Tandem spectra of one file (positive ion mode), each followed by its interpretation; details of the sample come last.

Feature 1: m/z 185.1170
80.059 105
81.071 144 C6H9+
83.055 110
85.062 95
93.069 274 C7H9+ loss of C3H8O3
96.086 98
97.066 140 C6H9O+ loss of C4H8O2
97.103 293
99.081 135 C6H11O+ loss of C4H6O2
105.034 95 C7H5O+ loss of C3H12O2
111.116 170 C8H15+ loss of C2H2O3
121.100 814 C9H13+ loss of CH2O2 + H2O
122.105 214
139.111 999 C9H15O+ loss of CH2O2
140.114 156
145.153 95
149.095 158
158.126 96
163.115 188
167.105 152
174.090 144
177.051 116
What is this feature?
Ion formula C10H17O3+; adduct and structure open. Confidence 0.99. tR 3.6 min.

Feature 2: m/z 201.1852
75.041 23
83.046 26
83.088 57
85.100 32
89.059 140
95.085 70 C7H11+
97.066 28 C6H9O+
97.099 47
97.988 43
101.058 34 C5H9O2+
103.075 124 C5H11O2+ loss of C7H14
104.080 33
111.079 38
116.884 25
117.092 65 C6H13O2+ loss of C6H12
131.110 35
135.116 25 C10H15+ loss of C2H10O2
143.111 23
145.121 50 C8H17O2+ loss of C4H8
181.157 24
184.177 20
201.186 999 C12H25O2+ precursor
What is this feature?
Ion formula C12H25O2+; adduct and structure open. Likely class: Fatty Acyls. Confidence 1.00. tR 6.4 min.

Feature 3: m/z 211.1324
81.032 106 C5H5O+
91.055 119 C7H7+
95.049 116 C6H7O+
105.034 376 C7H5O+
105.069 119 C8H9+
107.048 116 C7H7O+
109.062 125
131.085 107 C10H11+ loss of C2H8O3
132.044 101
143.052 82
147.115 117
149.059 564 C9H9O2+ loss of C3H10O
150.063 183
157.100 89 C12H13+ loss of 3 H2O
175.113 112 C12H15O+ loss of 2 H2O
180.077 87
193.077 84
193.122 273 C12H17O2+ loss of H2O
194.129 100
195.134 131
200.086 136
211.132 999 C12H19O3+ precursor
Annotation?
Ion formula C12H19O3+; adduct and structure open. Confidence 0.97. tR 4.5 min.

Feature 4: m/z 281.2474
81.071 263 C6H9+
95.084 415 C7H11+
97.102 802 C7H13+
111.118 613 C8H15+
119.084 246 C9H11+
125.133 470 C9H17+
133.100 248 C10H13+
137.098 232 C9H13O+
147.118 220 C11H15+
149.136 364
151.109 260
153.127 241 C10H17O+
161.134 367
165.127 277 C11H17O+
175.149 222
179.143 241 C12H19O+
185.155 266 C11H21O2+ loss of C7H12
193.159 302 C13H21O+ loss of C5H12O
211.168 299 C13H23O2+ loss of C5H10
245.226 760 C18H29+ loss of 2 H2O
263.238 999 C18H31O+ loss of H2O
281.246 625 C18H33O2+ precursor
Identity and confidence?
Ion formula C18H33O2+; adduct and structure open. Likely class: Fatty Acyls. Confidence 1.00. tR 6.9 min.

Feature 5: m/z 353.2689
95.087 162 C7H11+
99.082 70 C6H11O+
107.086 84 C8H11+
109.101 134 C8H13+
123.115 73
135.117 91 C10H15+
137.137 100
145.101 93 C11H13+
149.133 198 C11H17+
150.139 72
159.118 130 C12H15+
161.133 70 C12H17+
163.146 75
177.167 130
233.229 97 C17H29+
243.210 326 C18H27+
244.215 96
261.222 999 C18H29O+ loss of C3H8O3
262.224 163
331.195 92
335.254 193
353.268 279 C21H37O4+ precursor
Annotation?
Likely formula C21H36O4 ([M+H]+, ion C21H37O4+). Likely class: Fatty Acyls. Confidence 0.95. tR 5.6 min.

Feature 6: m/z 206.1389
79.021 73
83.084 68 C6H11+
97.100 205
101.096 76 C6H13O+
105.073 75
109.064 96 C7H9O+ loss of C2H11NO3
119.086 132
125.097 198 C8H13O+ loss of CH7NO3
126.066 84
132.042 87
135.084 101
136.052 68
153.027 69
165.109 74
171.102 434 C9H15O3+ loss of H2O + NH3
172.103 70
185.069 70
187.083 176
189.113 999 C9H17O4+ loss of NH3
190.118 69
196.088 82
204.059 70
Annotation?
Ion formula C9H20NO4+; adduct and structure open. Confidence 0.98. tR 3.3 min.

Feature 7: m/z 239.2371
81.026 115
81.070 740 C6H9+
83.085 288 C6H11+
84.090 93
85.101 880 C6H13+
95.085 999 C7H11+
96.093 212
97.101 260 C7H13+
99.117 290 C7H15+
109.102 686 C8H13+
111.116 220 C8H15+
113.135 142
123.119 575
125.133 139 C9H17+
127.149 99 C9H19+
137.135 260
151.147 132 C11H19+ loss of C5H12O
155.197 94
163.074 270
165.155 98
222.240 115
239.241 274
Best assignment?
Ion formula C16H31O+; adduct and structure open. Likely class: Fatty Acyls. Confidence 1.00. tR 7.8 min.

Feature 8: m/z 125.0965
79.054 18 C6H7+ loss of C2H6O
81.068 33
83.050 14 C5H7O+ loss of C3H6
83.086 24 C6H11+ loss of C2H2O
84.013 12
84.093 20
84.961 22
91.055 19 C7H7+ loss of CH6O
97.101 215 C7H13+ loss of CO
98.104 36
102.032 10
105.070 17
106.131 25
107.061 13
107.085 114 C8H11+ loss of H2O
108.087 24
125.096 999 C8H13O+ precursor
Identity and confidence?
Ion formula C8H13O+; adduct and structure open. Confidence 1.00. tR 2.9 min.
Chance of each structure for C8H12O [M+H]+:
  2,5,5-trimethylcyclopent-2-en-1-one, CC1=CCC(C)(C)C1=O, p=4%
  2,3-Dimethyl-2-cyclohexen-1-one, CC1=C(C)C(=O)CCC1, p=4%
  3,5-dimethylhexa-2,4-dienal, CC(C)=CC(C)=CC=O, p=3%
  CC1=C(C=O)C(C)CC1 (in silico), p=3%
  other, p=86%

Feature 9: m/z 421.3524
85.100 73 C6H13+
89.060 243
99.117 78 C7H15+
100.121 29
111.117 60 C8H15+
113.133 79 C8H17+
125.132 40 C9H17+
127.147 64 C9H19+
133.086 530
134.087 40
151.096 31 C6H15O4+
177.111 163
195.123 46 C8H19O5+
221.138 68
239.150 652 C10H23O6+
240.153 92
271.264 34 C17H35O2+
315.285 30
329.190 31
377.319 31
421.354 999 C23H49O6+ precursor
Best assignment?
Ion formula C23H49O6+; adduct and structure open. Likely class: Organooxygen compounds. Possibly formed in the source. Confidence 0.99. tR 6.8 min.

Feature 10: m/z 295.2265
93.068 154
95.085 64 C7H11+
97.065 117 C6H9O+
99.079 144 C6H11O+
105.071 74 C8H9+
107.048 62 C7H7O+
119.086 77 C9H11+
133.100 65 C10H13+
135.117 105 C10H15+
147.118 99 C11H15+
149.132 83 C11H17+
151.114 94
161.135 148
163.111 63 C11H15O+
167.107 67 C10H15O2+
179.144 234 C12H19O+
180.149 77
241.197 103 C18H25+ loss of 3 H2O
259.206 124 C18H27O+ loss of 2 H2O
277.216 999 C18H29O2+ loss of H2O
278.220 209
295.227 319 C18H31O3+ precursor
What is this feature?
Likely formula C18H30O3 ([M+H]+, ion C18H31O3+). Confidence 0.91. tR 6.2 min.

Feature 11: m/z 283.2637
97.063 131
97.100 166 C7H13+
109.102 144 C8H13+
111.081 173 C7H11O+
111.115 235
115.075 192 C6H11O2+
135.116 158 C10H15+
139.112 331 C9H15O+
153.125 272
163.148 183
167.142 174 C11H19O+
171.137 138 C10H19O2+
181.159 194 C12H21O+
195.173 149 C13H23O+ loss of C5H12O
213.185 141 C13H25O2+ loss of C5H10
227.200 200 C14H27O2+ loss of C4H8
241.214 148 C15H29O2+ loss of C3H6
247.242 468 C18H31+ loss of 2 H2O
248.243 152
265.253 999 C18H33O+ loss of H2O
266.254 128
283.263 321 C18H35O2+ precursor
Best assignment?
Ion formula C18H35O2+; adduct and structure open. Likely class: Fatty Acyls. Confidence 1.00. tR 7.9 min.

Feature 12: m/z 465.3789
85.101 72 C6H13+
89.060 334
99.117 80 C7H15+
111.115 30
113.132 116 C8H17+
125.133 41 C9H17+
127.148 70 C9H19+
133.086 448
177.112 325
178.115 29
183.211 29 C13H27+
221.138 60
227.236 28 C15H31O+
239.149 64 C10H23O6+
265.163 39 C12H25O6+
271.262 73 C17H35O2+
283.175 550 C12H27O7+
284.178 86
315.288 63 C19H39O3+
377.327 36 C21H45O5+ loss of C4H8O2
421.350 30 C23H49O6+ loss of C2H4O
465.379 999 C25H53O7+ precursor
What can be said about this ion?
Likely formula C25H52O7 ([M+H]+, ion C25H53O7+). Confidence 0.98. tR 6.7 min.
Chance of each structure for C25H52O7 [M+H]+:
  CCCCCCCCCCCCCOCCOCCOCCOCCOCCOCCO, p=34%
  CC(C)CCCCCCCCCCOCCOCCOCCOCCOCCOCCO, p=13%
  other, p=53%

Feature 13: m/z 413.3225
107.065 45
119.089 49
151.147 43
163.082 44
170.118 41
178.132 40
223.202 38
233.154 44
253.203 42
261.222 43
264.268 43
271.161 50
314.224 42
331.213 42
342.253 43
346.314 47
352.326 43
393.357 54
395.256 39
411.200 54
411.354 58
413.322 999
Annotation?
No confident match or formula. tR 7.6 min.

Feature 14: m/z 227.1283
93.069 116 C7H9+
107.085 56 C8H11+
108.086 54
119.087 60 C9H11+
121.101 79 C9H13+
123.080 64 C8H11O+
127.075 138 C7H11O2+
127.112 56 C8H15O+
133.102 63 C10H13+ loss of C2H6O4
135.118 91 C10H15+ loss of C2H4O4
136.120 70
145.099 63
151.111 45 C10H15O+ loss of C2H4O3
153.090 60 C9H13O2+ loss of C3H6O2
163.111 373 C11H15O+ loss of CH2O2 + H2O
164.117 83
181.121 65 C11H17O2+ loss of CH2O2
185.093 48
199.094 62
209.117 171 C12H17O3+ loss of H2O
209.153 118
227.129 999 C12H19O4+ precursor
Which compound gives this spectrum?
Ion formula C12H19O4+; adduct and structure open. Confidence 0.98. tR 3.8 min.

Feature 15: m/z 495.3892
85.101 210 C6H13+
89.060 796 C4H9O2+
95.084 110
99.116 166 C7H15+
117.090 116 C6H13O2+
133.086 965 C6H13O3+
169.194 109 C12H25+
177.111 999 C8H17O4+
199.122 159
221.140 169 C10H21O5+
239.148 202 C10H23O6+
257.246 173 C16H33O2+
265.163 240 C12H25O6+
283.165 136
301.275 269 C18H37O3+
327.200 445 C14H31O8+
328.202 169
333.189 109
406.248 162
451.369 137
493.341 125
495.391 623 C26H55O8+ precursor
Identity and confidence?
Likely formula C26H54O8 ([M+H]+, ion C26H55O8+). Likely class: Organooxygen compounds. Confidence 0.93. tR 6.5 min.
Chance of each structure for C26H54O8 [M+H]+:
  Dodecylheptaglycol, CCCCCCCCCCCCOCCOCCOCCOCCOCCOCCOCCO, p=48%
  other, p=52%

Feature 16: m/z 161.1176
81.068 47 C6H9+ loss of C2H8O3
83.085 127 C6H11+ loss of C2H6O3
84.087 48
97.101 680 C7H13+ loss of CH2O2 + H2O
98.104 68
107.085 287 C8H11+ loss of 3 H2O
125.097 999 C8H13O+ loss of 2 H2O
126.099 48
143.107 927 C8H15O2+ loss of H2O
144.109 154
150.071 72
157.017 43
161.118 53 C8H17O3+ precursor
Which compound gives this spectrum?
Likely formula C8H16O3 ([M+H]+, ion C8H17O3+). Confidence 0.98. tR 2.9 min.
Chance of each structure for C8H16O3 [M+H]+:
  3-Hydroxyoctanoic acid, CCCCCC(O)CC(=O)O, p=26%
  8-Hydroxyoctanoic acid, O=C(O)CCCCCCCO, p=18%
  7-Hydroxyoctanoic acid, CC(O)CCCCCC(=O)O, p=10%
  other, p=46%

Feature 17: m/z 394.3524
85.102 41 C6H13+
89.060 102
99.118 50 C7H15+
113.133 45 C8H17+
133.087 135
151.097 69 C6H15O4+
177.111 55
195.123 284 C8H19O5+
196.127 41
334.299 45
377.327 999 C21H45O5+ loss of NH3
378.328 206
379.336 44
394.352 92 C21H48NO5+ precursor
Best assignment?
Likely formula C21H44O5 ([M+NH4]+, ion C21H48NO5+). Likely class: Organooxygen compounds. Confidence 0.97. tR 6.8 min.
Chance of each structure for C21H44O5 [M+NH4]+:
  2-[2-[2-(2-tridecoxyethoxy)ethoxy]ethoxy]ethanol, CCCCCCCCCCCCCOCCOCCOCCOCCO, p=24%
  2-[2-[2-[2-(11-methyldodecoxy)ethoxy]ethoxy]ethoxy]ethanol, CC(C)CCCCCCCCCCOCCOCCOCCOCCO, p=10%
  CCCCCCCCCC(C)CCOCCOCCOCCOCCO (in silico), p=3%
  other, p=63%

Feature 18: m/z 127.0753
83.050 194 C5H7O+ loss of C2H4O
99.044 100 C5H7O2+ loss of C2H4
99.080 171 C6H11O+ loss of CO
100.077 90
109.064 81 C7H9O+ loss of H2O
109.101 111
110.011 115
113.894 67
127.076 999 C7H11O2+ precursor
Best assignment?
Ion formula C7H11O2+; adduct and structure open. Confidence 0.99. tR 3.7 min.

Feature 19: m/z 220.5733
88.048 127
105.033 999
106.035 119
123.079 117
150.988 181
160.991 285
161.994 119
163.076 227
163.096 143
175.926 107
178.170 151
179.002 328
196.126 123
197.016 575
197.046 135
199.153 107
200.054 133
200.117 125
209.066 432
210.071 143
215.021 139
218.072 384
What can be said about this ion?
Unassigned. tR 6.3 min.

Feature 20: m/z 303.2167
89.024 431 C3H5O3+
145.087 999 C7H13O3+
146.090 105
201.150 372 C11H21O3+
What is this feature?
Likely formula C16H30O5 ([M+H]+, ion C16H31O5+). Likely class: Fatty Acyls. Confidence 0.99. tR 6.8 min.
Chance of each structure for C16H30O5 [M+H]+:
  dibutyl 2-butoxybutanedioate, CCCCOC(=O)CC(OCCCC)C(=O)OCCCC, p=50%
  bis(2-methylpropyl) 2-(2-methylpropoxy)butanedioate, CC(C)COC(=O)CC(OCC(C)C)C(=O)OCC(C)C, p=15%
  other, p=35%

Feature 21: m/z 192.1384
87.045 13
91.054 20 C7H7+
100.077 18
105.963 13
109.064 12 C7H9O+ loss of C5H9N
111.041 10
115.057 11
119.049 245 C8H7O+ loss of C4H11N
119.073 11
120.051 14
139.985 11
140.149 12
149.971 10
159.107 13
167.025 11
167.973 14
168.984 12
172.089 13
175.079 23
177.001 10
190.100 12
192.139 999 C12H18NO+ precursor
Identity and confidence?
Ion formula C12H18NO+; adduct and structure open. Likely class: Benzene and substituted derivatives. Confidence 1.00. tR 4.3 min.

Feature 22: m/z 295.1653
97.065 17 C6H9O+
97.102 23 C7H13+
109.065 26 C7H9O+
109.101 21 C8H13+
121.040 189 C6H5N2O+
122.044 43
133.067 36
135.079 32 C9H11O+
139.052 37 C6H7N2O2+
139.111 21 C9H15O+
157.124 23 C9H17O2+
211.092 27
217.092 25
217.118 31 C9H17N2O4+ loss of C6H6
219.136 38
251.129 23 C14H19O4+ loss of CH4N2
256.271 19
261.147 22
277.155 351 C15H21N2O3+ loss of H2O
278.157 59
279.160 19
295.166 999 C15H23N2O4+ precursor
Annotation?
Ion C15H23N2O4+; neutral C15H22N2O4, RDBE 6; structure open. tR 3.3 min.

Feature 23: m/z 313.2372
95.086 148 C7H11+
97.098 161
105.068 147
119.088 185
121.102 134 C9H13+
123.118 212 C9H15+
141.128 119 C9H17O+
147.113 145
149.060 950 C9H9O2+
155.108 137 C9H15O2+
161.134 124 C12H17+
165.129 278
171.119 123
173.131 147
187.148 137
277.218 732 C18H29O2+ loss of 2 H2O
278.219 137
279.232 590
295.226 999 C18H31O3+ loss of H2O
296.226 123
297.248 200
313.242 134
Which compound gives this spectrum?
Ion formula C18H33O4+; adduct and structure open. Confidence 0.92. tR 5.3 min.

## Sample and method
Source: Homo sapiens
Mass spectrometer: maXis (Bruker Daltonics maXis series)
Study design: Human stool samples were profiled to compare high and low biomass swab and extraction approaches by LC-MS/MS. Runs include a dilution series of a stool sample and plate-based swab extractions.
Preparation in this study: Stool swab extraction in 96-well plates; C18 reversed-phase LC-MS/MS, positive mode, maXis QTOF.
Material: human stool
Dataset: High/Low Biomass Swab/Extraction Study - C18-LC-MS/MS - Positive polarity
